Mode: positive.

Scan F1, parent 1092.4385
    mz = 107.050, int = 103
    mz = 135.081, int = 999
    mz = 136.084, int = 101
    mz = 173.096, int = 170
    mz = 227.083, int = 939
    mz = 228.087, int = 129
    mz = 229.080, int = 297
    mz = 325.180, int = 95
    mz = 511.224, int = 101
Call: No annotation. Retention time: 16.9 min.

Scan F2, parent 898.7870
    mz = 67.055, int = 787, ann = C5H7+
    mz = 69.071, int = 424, ann = C5H9+
    mz = 79.055, int = 233, ann = C6H7+
    mz = 81.071, int = 883, ann = C6H9+
    mz = 83.086, int = 440, ann = C6H11+
    mz = 87.045, int = 275, ann = C4H7O2+
    mz = 95.086, int = 999, ann = C7H11+
    mz = 97.102, int = 270, ann = C7H13+
    mz = 109.102, int = 531, ann = C8H13+
    mz = 121.101, int = 377, ann = C9H13+
    mz = 123.117, int = 391, ann = C9H15+
    mz = 135.117, int = 307, ann = C10H15+
    mz = 263.238, int = 310, ann = C18H31O+
    mz = 309.279, int = 453, ann = C20H37O2+
    mz = 599.501, int = 547
    mz = 600.502, int = 262
    mz = 601.519, int = 730, ann = C39H69O4+
    mz = 602.518, int = 245, ann = C38H68NO4+
Call: The ion is C57H104NO6+. Confidence 1.00. Retention time: 17.0 min.

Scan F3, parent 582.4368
    mz = 57.071, int = 340, ann = C4H9+
    mz = 59.050, int = 221, ann = C3H7O+
    mz = 71.087, int = 438, ann = C5H11+
    mz = 73.066, int = 134, ann = C4H9O+
    mz = 85.102, int = 352, ann = C6H13+
    mz = 87.045, int = 193, ann = C4H7O2+
    mz = 89.061, int = 999
    mz = 105.070, int = 134, ann = C8H9+
    mz = 133.087, int = 164
    mz = 282.279, int = 458, ann = C18H36NO+
    mz = 299.306, int = 287
    mz = 335.237, int = 500
    mz = 353.248, int = 566
    mz = 354.251, int = 155
    mz = 425.305, int = 697
    mz = 426.309, int = 267
    mz = 443.315, int = 381
    mz = 529.388, int = 157, ann = C33H53O5+ loss of 2 H2O + NH3
Call: The ion is C33H60NO7+. Confidence 0.97. Retention time: 16.9 min.

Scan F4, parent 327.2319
    mz = 73.029, int = 49, ann = C3H5O2+
    mz = 89.061, int = 100
    mz = 95.086, int = 93, ann = C7H11+
    mz = 98.985, int = 118
    mz = 107.050, int = 999, ann = C7H7O+
    mz = 107.086, int = 47, ann = C8H11+
    mz = 108.053, int = 74
    mz = 109.102, int = 464, ann = C8H13+
    mz = 121.102, int = 46, ann = C9H13+
    mz = 127.112, int = 55, ann = C8H15O+
    mz = 133.087, int = 52
    mz = 147.117, int = 45, ann = C11H15+ loss of C11H16O2
    mz = 163.148, int = 115, ann = C12H19+ loss of C10H12O2
    mz = 173.097, int = 45, ann = C12H13O+ loss of C10H18O
Call: The ion is C22H31O2+. Confidence 0.99. Retention time: 16.9 min.

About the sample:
Species: Fusarium fujikuroi
Mass spectrometer: Q Exactive
Run details: medium: high-nitrogen ICI medium (60 mM NH4NO3); treatment: conditioned medium of R. solanacearum ΔrmyA mutant (no ralsolamycin); material: culture extract
Title: Fusarium
